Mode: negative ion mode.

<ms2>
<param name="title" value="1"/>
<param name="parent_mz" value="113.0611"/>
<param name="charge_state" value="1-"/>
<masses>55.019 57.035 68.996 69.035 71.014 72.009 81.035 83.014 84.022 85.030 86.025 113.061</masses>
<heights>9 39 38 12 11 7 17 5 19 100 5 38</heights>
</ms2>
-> Likely formula C6H10O2 ([M-H]-, ion C6H9O2-). Energy setting: 27.5.
Candidates for C6H10O2 [M-H]-, with the chance of each: Ethyl methacrylate, C=C(C)C(=O)OCC, p=44% | Ethyl crotonate, CC=CC(=O)OCC, p=10% | 2-Hexenoic acid, CCCC=CC(=O)O, p=9% | 3-ethoxy-2-methylprop-2-enal, CCOC=C(C)C=O, p=7% | something else, p=30%
Peak assignments: m/z 113.061 precursor | m/z 85.030 C4H5O2- (C2H4 lost) | m/z 83.014 C4H3O2- (C2H6 lost) | m/z 81.035 C5H5O- (CH4O lost) | m/z 71.014 C3H3O2- (C3H6 lost) | m/z 69.035 C4H5O- (C2H4O lost) | m/z 57.035 C3H5O- (C3H4O lost) | m/z 55.019 C3H3O- (C3H6O lost)

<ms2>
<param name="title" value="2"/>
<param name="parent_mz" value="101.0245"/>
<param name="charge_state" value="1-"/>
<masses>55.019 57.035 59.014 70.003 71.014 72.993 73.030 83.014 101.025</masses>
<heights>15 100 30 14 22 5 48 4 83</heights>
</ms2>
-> Composition C4H5O3-; not identified further. Energy setting: 27.5.
Peak assignments: m/z 101.025 precursor | m/z 83.014 C4H3O2- (H2O lost) | m/z 73.030 C3H5O2- (CO lost) | m/z 72.993 C2HO3- (C2H4 lost) | m/z 71.014 C3H3O2- (CH2O lost) | m/z 59.014 C2H3O2- (C2H2O lost) | m/z 57.035 C3H5O- (CO2 lost) | m/z 55.019 C3H3O- (CH2O2 lost)

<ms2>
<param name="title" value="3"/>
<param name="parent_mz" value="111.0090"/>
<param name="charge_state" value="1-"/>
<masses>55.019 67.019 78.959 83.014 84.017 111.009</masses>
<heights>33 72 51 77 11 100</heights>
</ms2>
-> Likely formula C5H4O3 ([M-H]-, ion C5H3O3-). Energy setting: 27.5.
Candidates for C5H4O3 [M-H]-, with the chance of each: 3-hydroxy-2H-pyran-2-one, O=c1occcc1O, p=30% | 5-hydroxyfuran-2-carbaldehyde, O=Cc1ccc(O)o1, p=11% | 3-hydroxyfuran-2-carbaldehyde, O=Cc1occc1O, p=6% | 5-hydroxypyran-2-one, O=c1ccc(O)co1, p=5% | 5-hydroxycyclopent-3-ene-1,2-dione, O=C1C=CC(O)C1=O (in silico), p=3% | something else, p=45%
Peak assignments: m/z 111.009 precursor | m/z 83.014 C4H3O2- (CO lost) | m/z 67.019 C4H3O- (CO2 lost) | m/z 55.019 C3H3O- (C2O2 lost)

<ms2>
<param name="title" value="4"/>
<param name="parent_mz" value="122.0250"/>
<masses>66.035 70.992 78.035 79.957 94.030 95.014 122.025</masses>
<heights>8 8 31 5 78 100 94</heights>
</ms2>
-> No annotation. Energy setting: 27.5.

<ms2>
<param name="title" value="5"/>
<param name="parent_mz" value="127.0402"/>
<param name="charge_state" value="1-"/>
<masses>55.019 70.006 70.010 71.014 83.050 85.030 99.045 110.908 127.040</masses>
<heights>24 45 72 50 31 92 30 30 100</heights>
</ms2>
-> Composition C6H7O3-; not identified further. Energy setting: 27.5.
Peak assignments: m/z 127.040 precursor | m/z 99.045 C5H7O2- (CO lost) | m/z 85.030 C4H5O2- (C2H2O lost) | m/z 83.050 C5H7O- (CO2 lost) | m/z 71.014 C3H3O2- (C3H4O lost) | m/z 55.019 C3H3O- (C3H4O2 lost)

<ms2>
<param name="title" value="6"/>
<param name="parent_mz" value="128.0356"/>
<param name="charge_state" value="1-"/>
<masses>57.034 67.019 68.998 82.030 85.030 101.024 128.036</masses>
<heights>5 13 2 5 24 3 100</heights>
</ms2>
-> Composition C5H6NO3-; not identified further. Energy setting: 27.5.
Peak assignments: m/z 128.036 precursor | m/z 101.024 C4H5O3- (HCN lost) | m/z 85.030 C4H5O2- (HNCO lost) | m/z 82.030 C4H4NO- (CH2O2 lost) | m/z 68.998 C3HO2- (C2H5NO lost) | m/z 67.019 C4H3O- (CH3NO2 lost) | m/z 57.034 C3H5O- (C2HNO2 lost)

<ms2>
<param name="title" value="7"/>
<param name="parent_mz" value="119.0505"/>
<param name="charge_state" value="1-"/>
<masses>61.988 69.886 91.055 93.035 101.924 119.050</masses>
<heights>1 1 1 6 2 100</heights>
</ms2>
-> Composition C8H7O-; not identified further. Energy setting: 27.5.
Peak assignments: m/z 119.050 precursor | m/z 93.035 C6H5O- (C2H2 lost) | m/z 91.055 C7H7- (CO lost)

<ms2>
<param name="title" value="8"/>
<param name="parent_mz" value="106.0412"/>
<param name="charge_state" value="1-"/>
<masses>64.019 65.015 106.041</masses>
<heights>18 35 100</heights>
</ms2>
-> Likely formula C5H5N3 ([M-H]-, ion C5H4N3-). Energy setting: 27.5.
Peak assignments: m/z 106.041 precursor | m/z 65.015 C3HN2- (C2H3N lost) | m/z 64.019 C4H2N- (CH2N2 lost)

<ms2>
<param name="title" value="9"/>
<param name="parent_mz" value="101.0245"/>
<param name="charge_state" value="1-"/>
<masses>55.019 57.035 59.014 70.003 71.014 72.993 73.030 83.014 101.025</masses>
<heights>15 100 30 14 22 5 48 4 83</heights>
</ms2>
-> Composition C4H5O3-; not identified further. Energy setting: 27.5.
Peak assignments: m/z 101.025 precursor | m/z 83.014 C4H3O2- (H2O lost) | m/z 73.030 C3H5O2- (CO lost) | m/z 72.993 C2HO3- (C2H4 lost) | m/z 71.014 C3H3O2- (CH2O lost) | m/z 59.014 C2H3O2- (C2H2O lost) | m/z 57.035 C3H5O- (CO2 lost) | m/z 55.019 C3H3O- (CH2O2 lost)

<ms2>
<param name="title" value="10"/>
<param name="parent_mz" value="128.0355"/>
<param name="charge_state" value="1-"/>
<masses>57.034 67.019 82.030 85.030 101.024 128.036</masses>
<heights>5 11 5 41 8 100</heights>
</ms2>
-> Composition C5H6NO3-; not identified further. Energy setting: 27.5.
Peak assignments: m/z 128.036 precursor | m/z 101.024 C4H5O3- (HCN lost) | m/z 85.030 C4H5O2- (HNCO lost) | m/z 82.030 C4H4NO- (CH2O2 lost) | m/z 67.019 C4H3O- (CH3NO2 lost) | m/z 57.034 C3H5O- (C2HNO2 lost)

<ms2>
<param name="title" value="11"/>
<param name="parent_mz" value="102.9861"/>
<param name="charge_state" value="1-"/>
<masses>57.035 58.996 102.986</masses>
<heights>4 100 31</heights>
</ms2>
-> Likely formula C3H4O2S ([M-H]-, ion C3H3O2S-). Energy setting: 27.5.
Candidates for C3H4O2S [M-H]-, with the chance of each: 2-hydroxyprop-2-enethioic S-acid, C=C(O)C(=O)S, p=13% | 3-methyl-3-sulfanyloxiran-2-one, CC1(S)OC1=O, p=5% | something else, p=82%
Peak assignments: m/z 102.986 precursor | m/z 58.996 C2H3S- (CO2 lost)

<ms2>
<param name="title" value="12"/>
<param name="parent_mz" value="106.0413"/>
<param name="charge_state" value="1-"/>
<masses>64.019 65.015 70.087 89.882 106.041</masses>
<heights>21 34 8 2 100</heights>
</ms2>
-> Likely formula C5H5N3 ([M-H]-, ion C5H4N3-). Energy setting: 27.5.
Peak assignments: m/z 106.041 precursor | m/z 65.015 C3HN2- (C2H3N lost) | m/z 64.019 C4H2N- (CH2N2 lost)

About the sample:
Organism listed for the study: Juncus setchuensis
MS platform: Q Exactive
Project: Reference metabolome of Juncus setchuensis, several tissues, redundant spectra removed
